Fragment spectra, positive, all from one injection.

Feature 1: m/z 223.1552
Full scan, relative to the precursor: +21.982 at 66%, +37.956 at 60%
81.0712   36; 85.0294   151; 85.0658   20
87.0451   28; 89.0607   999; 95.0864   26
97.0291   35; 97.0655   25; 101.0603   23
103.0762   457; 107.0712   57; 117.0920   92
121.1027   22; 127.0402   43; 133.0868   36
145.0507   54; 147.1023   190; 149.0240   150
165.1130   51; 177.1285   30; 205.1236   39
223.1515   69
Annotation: Ion C10H23O5+, likely [M+H]+ of C10H22O5; structure open. Observed at 1.0 min. Collision energy 25.
Annotated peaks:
  85.0294: C4H5O2+
  89.0607: C4H9O2+
  103.0762: C5H11O2+
  107.0712: C4H11O3+
  117.0920: C6H13O2+
  147.1023: C7H15O3+ loss of C3H8O2
  165.1130: C7H17O4+ loss of C3H6O
Possible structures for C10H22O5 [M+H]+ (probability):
  Tetraglyme, COCCOCCOCCOCCOC: 0.06
  3,6,9,12-Tetraoxatetradecan-1-ol, CCOCCOCCOCCOCCO: 0.04
  other: 0.90

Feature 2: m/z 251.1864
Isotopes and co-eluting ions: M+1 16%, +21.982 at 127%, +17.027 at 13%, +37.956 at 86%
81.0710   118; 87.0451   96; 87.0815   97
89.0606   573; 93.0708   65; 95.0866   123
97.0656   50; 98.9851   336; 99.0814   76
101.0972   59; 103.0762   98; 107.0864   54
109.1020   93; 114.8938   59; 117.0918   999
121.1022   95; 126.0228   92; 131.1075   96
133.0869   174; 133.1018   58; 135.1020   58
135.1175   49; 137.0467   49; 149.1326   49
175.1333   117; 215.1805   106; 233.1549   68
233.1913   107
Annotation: Ion C12H27O5+, likely [M+H]+ of C12H26O5; structure open. Observed at 1.1 min. Collision energy 25.
Annotated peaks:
  81.0710: C6H9+
  87.0451: C4H7O2+
  87.0815: C5H11O+
  89.0606: C4H9O2+
  93.0708: C7H9+
  95.0866: C7H11+
  97.0656: C6H9O+
  99.0814: C6H11O+
  101.0972: C6H13O+
  103.0762: C5H11O2+
  107.0864: C8H11+
  109.1020: C8H13+
  117.0918: C6H13O2+
  121.1022: C9H13+
  131.1075: C7H15O2+
  133.0869: C6H13O3+
  133.1018: C10H13+
  135.1020: C6H15O3+
  135.1175: C10H15+

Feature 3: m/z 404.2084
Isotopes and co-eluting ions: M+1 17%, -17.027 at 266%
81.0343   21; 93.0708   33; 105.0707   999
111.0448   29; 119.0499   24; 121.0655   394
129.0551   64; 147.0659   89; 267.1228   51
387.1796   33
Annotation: Ion C22H30NO6+, likely [M+NH4]+ of C22H26O6; structure open. Observed at 1.1 min. Collision energy 25.
Annotated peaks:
  105.0707: C8H9+
  121.0655: C8H9O+
  129.0551: C6H9O3+
  147.0659: C6H11O4+
Possible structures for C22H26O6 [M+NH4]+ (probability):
  Cc1ccc(C2OC3COC(c4ccc(C)cc4)OC3C(C(O)CO)O2)cc1: 0.47
  Cc1ccc(C2OCC(C(O)C(O)C3COC(c4ccc(C)cc4)O3)O2)cc1: 0.09
  Cc1ccccc1C1OC2COC(c3ccccc3C)OC2C(C(O)CO)O1: 0.04
  Cc1ccc(C2OCC(C3OC(c4ccc(C)cc4)OC3C(O)CO)O2)cc1: 0.03
  other: 0.37

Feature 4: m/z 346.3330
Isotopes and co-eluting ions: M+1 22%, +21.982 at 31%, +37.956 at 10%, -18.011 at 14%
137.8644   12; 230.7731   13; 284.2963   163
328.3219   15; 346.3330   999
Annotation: The ion is C20H44NO3+. Observed at 1.5 min. Collision energy 25.
Annotated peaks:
  284.2963: C18H38NO+ loss of C2H6O2
  346.3330: C20H44NO3+ precursor

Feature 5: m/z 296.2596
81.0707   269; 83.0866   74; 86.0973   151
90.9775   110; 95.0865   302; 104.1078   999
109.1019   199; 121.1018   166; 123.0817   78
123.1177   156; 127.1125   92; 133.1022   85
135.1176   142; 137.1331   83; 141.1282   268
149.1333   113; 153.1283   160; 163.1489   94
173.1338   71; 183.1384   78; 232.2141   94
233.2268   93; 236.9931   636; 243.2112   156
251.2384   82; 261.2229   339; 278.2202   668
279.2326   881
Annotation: The ion is C18H34NO2+. Observed at 1.5 min. Collision energy 25.
Annotated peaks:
  81.0707: C6H9+
  83.0866: C6H11+
  86.0973: C5H12N+
  95.0865: C7H11+
  104.1078: C5H14NO+
  109.1019: C8H13+
  121.1018: C9H13+
  123.0817: C8H11O+
  123.1177: C9H15+
  127.1125: C8H15O+
  133.1022: C10H13+
  135.1176: C10H15+
  137.1331: C10H17+
  141.1282: C9H17O+
  149.1333: C11H17+
  153.1283: C10H17O+
  163.1489: C12H19+
  251.2384: C17H31O+ loss of CH3NO
  261.2229: C18H29O+ loss of H2O + NH3

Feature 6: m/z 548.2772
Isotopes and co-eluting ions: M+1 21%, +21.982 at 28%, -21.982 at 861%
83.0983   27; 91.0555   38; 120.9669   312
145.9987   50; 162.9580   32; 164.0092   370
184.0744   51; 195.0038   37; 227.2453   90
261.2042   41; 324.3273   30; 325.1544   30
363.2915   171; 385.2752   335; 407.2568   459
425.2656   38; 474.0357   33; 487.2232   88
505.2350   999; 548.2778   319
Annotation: The ion is C27H44NNaO7P+. Likely class: Glycerophospholipids. Observed at 1.6 min. Collision energy 25.
Annotated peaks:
  145.9987: C2H6NNaO3P+
  164.0092: C2H8NNaO4P+
  505.2350: C25H39NaO7P+ loss of C2H5N
  548.2778: C27H44NNaO7P+ precursor

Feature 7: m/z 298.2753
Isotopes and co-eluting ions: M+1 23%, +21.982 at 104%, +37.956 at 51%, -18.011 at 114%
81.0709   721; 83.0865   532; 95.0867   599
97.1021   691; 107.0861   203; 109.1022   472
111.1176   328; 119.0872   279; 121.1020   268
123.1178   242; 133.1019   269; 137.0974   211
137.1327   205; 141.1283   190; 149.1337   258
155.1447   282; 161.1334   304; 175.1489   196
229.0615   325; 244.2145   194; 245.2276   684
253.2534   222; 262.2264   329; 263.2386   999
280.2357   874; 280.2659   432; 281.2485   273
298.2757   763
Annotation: The ion is C18H36NO2+. Observed at 1.8 min. Collision energy 25.
Annotated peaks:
  81.0709: C6H9+
  83.0865: C6H11+
  95.0867: C7H11+
  97.1021: C7H13+
  107.0861: C8H11+
  109.1022: C8H13+
  111.1176: C8H15+
  119.0872: C9H11+
  121.1020: C9H13+
  123.1178: C9H15+
  133.1019: C10H13+
  137.0974: C9H13O+
  137.1327: C10H17+
  141.1283: C9H17O+
  149.1337: C11H17+
  155.1447: C10H19O+
  161.1334: C12H17+
  245.2276: C18H29+ loss of 2 H2O + NH3
  263.2386: C18H31O+ loss of H2O + NH3
  280.2659: C18H34NO+ loss of H2O
  298.2757: C18H36NO2+ precursor

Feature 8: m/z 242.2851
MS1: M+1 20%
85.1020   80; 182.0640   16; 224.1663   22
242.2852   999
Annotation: The ion is C16H36N+. Likely class: Organonitrogen compounds. Observed at 2.2 min. Collision energy 25.
Annotated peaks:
  85.1020: C6H13+
  242.2852: C16H36N+ precursor

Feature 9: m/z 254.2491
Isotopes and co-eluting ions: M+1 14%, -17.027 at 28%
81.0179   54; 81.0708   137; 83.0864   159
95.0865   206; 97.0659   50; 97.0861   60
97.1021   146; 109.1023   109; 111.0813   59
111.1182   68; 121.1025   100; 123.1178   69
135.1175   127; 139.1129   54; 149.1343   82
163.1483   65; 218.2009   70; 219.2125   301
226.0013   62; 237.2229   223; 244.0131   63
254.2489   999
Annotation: The ion is C16H32NO+. Observed at 2.3 min. Collision energy 25.
Annotated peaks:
  81.0708: C6H9+
  83.0864: C6H11+
  95.0865: C7H11+
  97.0659: C6H9O+
  97.1021: C7H13+
  109.1023: C8H13+
  111.0813: C7H11O+
  111.1182: C8H15+
  121.1025: C9H13+
  123.1178: C9H15+
  135.1175: C10H15+
  139.1129: C9H15O+
  219.2125: C16H27+ loss of H2O + NH3
  237.2229: C16H29O+ loss of NH3
  254.2489: C16H32NO+ precursor

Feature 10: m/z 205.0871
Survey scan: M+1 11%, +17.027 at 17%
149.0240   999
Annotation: The ion is C12H13O3+. Observed at 2.6 min. Collision energy 25.
Annotated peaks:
  149.0240: C8H5O3+ loss of C4H8
Possible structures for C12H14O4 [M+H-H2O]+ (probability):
  Diethyl phthalate, CCOC(=O)c1ccccc1C(=O)OCC: 0.30
  other: 0.70

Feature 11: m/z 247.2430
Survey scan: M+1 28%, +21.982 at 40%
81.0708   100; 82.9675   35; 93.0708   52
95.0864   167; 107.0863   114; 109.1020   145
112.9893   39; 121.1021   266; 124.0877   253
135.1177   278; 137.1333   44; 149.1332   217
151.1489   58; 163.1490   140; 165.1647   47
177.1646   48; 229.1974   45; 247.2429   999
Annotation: The ion is C18H31+. Possibly formed in the source. Observed at 3.2 min. Collision energy 25.
Annotated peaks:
  81.0708: C6H9+
  93.0708: C7H9+
  95.0864: C7H11+
  107.0863: C8H11+
  109.1020: C8H13+
  121.1021: C9H13+
  135.1177: C10H15+
  137.1333: C10H17+
  149.1332: C11H17+ loss of C7H14
  151.1489: C11H19+ loss of C7H12
  163.1490: C12H19+ loss of C6H12
  165.1647: C12H21+ loss of C6H10
  177.1646: C13H21+ loss of C5H10
  247.2429: C18H31+ precursor

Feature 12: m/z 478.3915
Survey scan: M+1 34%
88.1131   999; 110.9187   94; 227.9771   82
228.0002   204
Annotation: The ion is C29H52NO4+. Likely class: Steroids and steroid derivatives. Observed at 4.9 min. Collision energy 25.
Annotated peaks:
  88.1131: C5H14N+

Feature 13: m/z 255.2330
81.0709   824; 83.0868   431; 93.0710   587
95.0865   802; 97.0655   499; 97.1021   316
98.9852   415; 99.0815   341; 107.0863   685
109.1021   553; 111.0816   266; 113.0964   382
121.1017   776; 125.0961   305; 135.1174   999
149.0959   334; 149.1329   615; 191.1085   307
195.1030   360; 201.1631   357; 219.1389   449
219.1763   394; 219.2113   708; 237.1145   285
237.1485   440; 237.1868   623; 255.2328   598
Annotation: The ion is C16H31O2+. Observed at 4.9 min. Collision energy 25.
Annotated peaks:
  81.0709: C6H9+
  83.0868: C6H11+
  93.0710: C7H9+
  95.0865: C7H11+
  97.0655: C6H9O+
  97.1021: C7H13+
  99.0815: C6H11O+
  107.0863: C8H11+
  109.1021: C8H13+
  111.0816: C7H11O+
  113.0964: C7H13O+
  121.1017: C9H13+
  135.1174: C10H15+
  255.2328: C16H31O2+ precursor

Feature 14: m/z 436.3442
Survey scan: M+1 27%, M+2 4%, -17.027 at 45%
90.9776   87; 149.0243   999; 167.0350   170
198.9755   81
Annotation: The ion is C26H46NO4+. Likely class: Benzene and substituted derivatives. Observed at 4.9 min. Collision energy 25.
Annotated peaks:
  149.0243: C8H5O3+
  167.0350: C8H7O4+
Possible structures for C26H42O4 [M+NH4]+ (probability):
  Dinonyl phthalate, CCCCCCCCCOC(=O)c1ccccc1C(=O)OCCCCCCCCC: 0.24
  2-octadecoxycarbonylbenzoic acid, CCCCCCCCCCCCCCCCCCOC(=O)c1ccccc1C(=O)O: 0.08
  Octyl decyl phthalate, CCCCCCCCCCOC(=O)c1ccccc1C(=O)OCCCCCCCC: 0.06
  2-(16-methylheptadecan-7-yloxycarbonyl)benzoic acid, CCCCCCC(CCCCCCCCC(C)C)OC(=O)c1ccccc1C(=O)O: 0.06
  2-(11-methylheptadecoxycarbonyl)benzoic acid, CCCCCCC(C)CCCCCCCCCCOC(=O)c1ccccc1C(=O)O: 0.04
  other: 0.52

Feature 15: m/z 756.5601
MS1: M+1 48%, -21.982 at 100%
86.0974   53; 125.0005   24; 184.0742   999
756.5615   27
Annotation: Ion C42H79NO8P+, likely [M+H]+ of C42H78NO8P; structure open. Likely class: Glycerophospholipids. Observed at 5.3 min. Collision energy 25.
Annotated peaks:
  86.0974: C5H12N+
  184.0742: C5H15NO4P+
  756.5615: C42H79NO8P+ precursor

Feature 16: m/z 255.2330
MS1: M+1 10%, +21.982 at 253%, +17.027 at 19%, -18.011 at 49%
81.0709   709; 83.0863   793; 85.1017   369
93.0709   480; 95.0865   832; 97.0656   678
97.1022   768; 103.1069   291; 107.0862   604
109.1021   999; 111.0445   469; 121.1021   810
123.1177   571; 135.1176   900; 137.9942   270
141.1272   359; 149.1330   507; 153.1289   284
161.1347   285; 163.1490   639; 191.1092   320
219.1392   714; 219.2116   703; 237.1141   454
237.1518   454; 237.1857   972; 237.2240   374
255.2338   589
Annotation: The ion is C16H31O2+. Observed at 5.8 min. Collision energy 25.
Annotated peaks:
  81.0709: C6H9+
  83.0863: C6H11+
  85.1017: C6H13+
  93.0709: C7H9+
  95.0865: C7H11+
  97.0656: C6H9O+
  97.1022: C7H13+
  107.0862: C8H11+
  109.1021: C8H13+
  121.1021: C9H13+
  123.1177: C9H15+
  135.1176: C10H15+
  153.1289: C10H17O+
  237.2240: C16H29O+ loss of H2O
  255.2338: C16H31O2+ precursor

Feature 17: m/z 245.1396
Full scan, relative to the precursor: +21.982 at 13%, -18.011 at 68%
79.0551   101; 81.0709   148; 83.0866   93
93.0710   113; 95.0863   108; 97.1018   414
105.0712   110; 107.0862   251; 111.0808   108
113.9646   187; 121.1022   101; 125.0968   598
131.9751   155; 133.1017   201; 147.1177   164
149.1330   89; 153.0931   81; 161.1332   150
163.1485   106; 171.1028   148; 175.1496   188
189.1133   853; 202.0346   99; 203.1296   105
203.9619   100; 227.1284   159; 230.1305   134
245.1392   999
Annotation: The ion is C12H21O5+. Observed at 6.0 min. Collision energy 25.
Annotated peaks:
  79.0551: C6H7+
  81.0709: C6H9+
  83.0866: C6H11+
  93.0710: C7H9+
  95.0863: C7H11+
  97.1018: C7H13+
  105.0712: C8H9+
  107.0862: C8H11+
  111.0808: C7H11O+
  121.1022: C9H13+
  125.0968: C8H13O+
  133.1017: C10H13+
  147.1177: C11H15+ loss of CH6O5
  149.1330: C11H17+ loss of CH4O5
  153.0931: C9H13O2+ loss of C3H8O3
  171.1028: C9H15O3+ loss of C3H6O2
  189.1133: C9H17O4+ loss of C3H4O
  203.1296: C10H19O4+ loss of C2H2O
  245.1392: C12H21O5+ precursor

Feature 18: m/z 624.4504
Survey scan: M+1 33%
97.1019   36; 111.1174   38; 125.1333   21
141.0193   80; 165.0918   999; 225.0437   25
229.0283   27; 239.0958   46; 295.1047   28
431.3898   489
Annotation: Ion C35H62NO8+, likely [M+NH4]+ of C35H58O8; structure open. Likely class: Prenol lipids. Observed at 6.1 min. Collision energy 25.
Annotated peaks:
  141.0193: C6H5O4+
  165.0918: C10H13O2+
Possible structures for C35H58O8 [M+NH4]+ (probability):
  Cc1c(C)c2c(c(C)c1OC1OC(C(=O)O)C(O)C(O)C1O)CCC(C)(CCCC(C)CCCC(C)CCCC(C)C)O2 (in silico): 0.21
  other: 0.79

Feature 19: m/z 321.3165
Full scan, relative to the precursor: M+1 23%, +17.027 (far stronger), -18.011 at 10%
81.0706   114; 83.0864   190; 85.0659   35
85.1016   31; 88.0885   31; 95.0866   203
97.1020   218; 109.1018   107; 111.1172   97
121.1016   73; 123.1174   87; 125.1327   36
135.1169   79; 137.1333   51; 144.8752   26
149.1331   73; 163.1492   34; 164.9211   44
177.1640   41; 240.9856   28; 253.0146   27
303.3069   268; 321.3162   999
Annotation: The ion is C22H41O+. Likely class: Fatty Acyls. Possibly formed in the source. Observed at 6.1 min. Collision energy 25.
Annotated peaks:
  81.0706: C6H9+
  83.0864: C6H11+
  85.0659: C5H9O+
  85.1016: C6H13+
  95.0866: C7H11+
  97.1020: C7H13+
  109.1018: C8H13+
  111.1172: C8H15+
  121.1016: C9H13+
  123.1174: C9H15+
  125.1327: C9H17+
  137.1333: C10H17+
  149.1331: C11H17+
  163.1492: C12H19+
  303.3069: C22H39+ loss of H2O
  321.3162: C22H41O+ precursor

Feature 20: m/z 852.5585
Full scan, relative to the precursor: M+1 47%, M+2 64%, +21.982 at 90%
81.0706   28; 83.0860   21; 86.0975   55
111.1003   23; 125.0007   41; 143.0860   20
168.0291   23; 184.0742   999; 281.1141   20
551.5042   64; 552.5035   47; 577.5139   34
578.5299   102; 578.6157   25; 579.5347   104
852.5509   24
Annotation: Fragments are those of a phosphatidylcholine. Mass fits PC 42:11, C50H78NO8P, as [M+H]+. Observed at 6.8 min. Collision energy 25.
Annotated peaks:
  86.0975: C5H12N+
  125.0007: C2H6O4P+
  184.0742: C5H15NO4P+
  552.5035: C34H66NO4+

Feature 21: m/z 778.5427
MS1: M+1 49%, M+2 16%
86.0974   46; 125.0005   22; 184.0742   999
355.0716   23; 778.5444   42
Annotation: Level 3: PC 36:6 | C44H76NO8P | [M+H]+. Sum composition; the individual chains are not resolved. Observed at 7.1 min. Collision energy 25.
Annotated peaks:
  86.0974: C5H12N+
  184.0742: C5H15NO4P+
  778.5444: C44H77NO8P+ precursor

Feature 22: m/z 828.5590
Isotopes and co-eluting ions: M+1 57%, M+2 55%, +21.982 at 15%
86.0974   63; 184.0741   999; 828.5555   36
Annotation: PC 40:9, C48H78NO8P, [M+H]+; phosphatidylcholine by its class-specific fragments. Observed at 7.2 min. Collision energy 25.
Annotated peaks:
  86.0974: C5H12N+
  184.0741: C5H15NO4P+
  828.5555: C48H79NO8P+ precursor

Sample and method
Species: Mus musculus
Mass spectrometer: Thermo Q Exactive Plus Orbitrap
Run details: method: positive mode, reversed phase C18; time: 16 weeks; treatment: normal diet; genotype: LBP overexpression knock-in (LBP KI/KI); material: liver; chromatography: Reversed phase; ACQUITY UPLC CSH C18 (100 x 2.1mm,1.7um)
Dataset: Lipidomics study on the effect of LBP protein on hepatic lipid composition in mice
